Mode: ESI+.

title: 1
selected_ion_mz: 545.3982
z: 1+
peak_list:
- [149.074, 71, "C5H13N2OS+"]
- [261.125, 37]
- [267.267, 29]
- [338.307, 238, "C21H40NO2+"]
- [415.335, 999]
- [485.121, 45]
- [527.385, 568, "C29H55N2O4S+ (H2O lost)"]
- [545.398, 320, "precursor"]
Annotation: Ion C29H57N2O5S+, likely [M+H]+ of C29H56N2O5S; structure open. Class: Fatty Acyls. It comes off at 245 s.
Possible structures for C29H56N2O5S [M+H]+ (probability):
  CCCCCCCCCCCCCCCCCC(=O)SCCNC(=O)CCNC(=O)C(O)C(C)(C)CO (in silico), p=17%
  something else, p=83%

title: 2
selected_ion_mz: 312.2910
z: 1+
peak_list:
- [55.058, 26]
- [67.057, 20]
- [69.074, 34]
- [81.071, 38]
- [83.089, 26]
- [91.058, 19]
- [93.072, 22]
- [95.086, 57, "C7H11+"]
- [97.103, 25]
- [109.103, 22]
- [111.118, 17]
- [119.087, 43, "C9H11+"]
- [121.102, 26, "C9H13+"]
- [123.116, 18, "C9H15+"]
- [133.101, 36, "C10H13+"]
- [135.118, 32]
- [137.092, 17]
- [137.131, 21]
- [147.118, 45]
- [149.133, 45, "C11H17+"]
- [161.130, 36]
- [163.148, 32, "C12H19+"]
- [165.128, 30, "C11H17O+"]
- [167.142, 17]
- [175.147, 32]
- [179.143, 19]
- [179.176, 26]
- [189.161, 31]
- [193.160, 19]
- [207.170, 24]
- [219.215, 18]
- [245.226, 230, "C18H29+ (CH9NO2 lost)"]
- [263.237, 350, "C18H31O+ (CH7NO lost)"]
- [295.188, 23]
- [295.262, 242, "C19H35O2+ (NH3 lost)"]
- [312.289, 999, "precursor"]
Annotation: Composition C19H38NO2+; not identified further. Class: Fatty Acyls. It comes off at 247 s.

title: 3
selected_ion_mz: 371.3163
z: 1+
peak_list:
- [55.056, 31]
- [57.070, 26, "C4H9+ (*CCCC)"]
- [57.081, 26]
- [59.065, 141]
- [71.088, 77]
- [83.051, 111]
- [101.061, 234, "C5H9O2+"]
- [111.046, 452]
- [129.054, 868, "C6H9O3+"]
- [147.067, 249]
- [171.106, 30]
- [173.130, 30]
- [241.179, 244, "C14H25O3+ (*C(=O)CCCCC(=O)OCC(CC)CCCC)"]
- [259.191, 330, "C14H27O4+ (*OC(=O)CCCCC(=O)OCC(CC)CCCC)"]
- [311.298, 54]
- [312.299, 307]
- [371.317, 999, "precursor"]
Annotation: Level 2: Di(2-ethylhexyl) adipate | C22H42O4 | [M+H]+ | CCCCC(CC)COC(=O)CCCCC(=O)OCC(CC)CCCC Stereochemistry is not determined. (Fatty Acyls). It comes off at 249 s.

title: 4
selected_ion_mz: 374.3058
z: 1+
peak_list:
- [79.055, 69, "C6H7+"]
- [81.071, 75]
- [91.056, 118]
- [93.071, 114]
- [105.071, 87, "C8H9+"]
- [117.070, 156, "C9H9+"]
- [119.086, 158, "C9H11+"]
- [121.102, 96, "C9H13+"]
- [129.070, 75, "C10H9+"]
- [131.086, 236, "C10H11+"]
- [133.101, 161, "C10H13+"]
- [135.081, 69, "C9H11O+"]
- [135.118, 67, "C10H15+"]
- [143.085, 107, "C11H11+"]
- [145.102, 213, "C11H13+"]
- [147.117, 137, "C11H15+"]
- [157.101, 83, "C12H13+"]
- [159.117, 177, "C12H15+"]
- [161.132, 122, "C12H17+"]
- [169.102, 87, "C13H13+"]
- [171.116, 120, "C13H15+"]
- [173.133, 157, "C13H17+"]
- [175.148, 82, "C13H19+"]
- [183.117, 75, "C14H15+"]
- [185.132, 102, "C14H17+"]
- [187.147, 108, "C14H19+"]
- [199.148, 74, "C15H19+"]
- [201.164, 89, "C15H21+"]
- [211.149, 76]
- [215.179, 90, "C16H23+"]
- [223.149, 73]
- [269.227, 102, "C20H29+"]
- [293.225, 103, "C22H29+ (C2H11NO2 lost)"]
- [311.239, 132, "C22H31O+ (C2H9NO lost)"]
- [357.281, 290, "C24H37O2+ (NH3 lost)"]
- [374.306, 999, "precursor"]
Annotation: Ion formula probably C24H40NO2+. It comes off at 249 s.

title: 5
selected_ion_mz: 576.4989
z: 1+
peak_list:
- [119.087, 22]
- [137.131, 25]
- [209.153, 20]
- [279.232, 446, "C18H31O2+"]
- [305.243, 32]
- [319.263, 22]
- [333.278, 21]
- [447.344, 38]
- [461.373, 23]
- [489.401, 23]
- [516.272, 22]
- [523.455, 82]
- [541.461, 141, "C36H61O3+ (H2O + NH3 lost)"]
- [559.472, 999, "C36H63O4+ (NH3 lost)"]
- [576.498, 709, "precursor"]
Annotation: Ion C36H66NO4+, likely [M+NH4]+ of C36H62O4; structure open. It comes off at 252 s.

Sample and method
Method: positive mode
Run type: pooled QC
Title: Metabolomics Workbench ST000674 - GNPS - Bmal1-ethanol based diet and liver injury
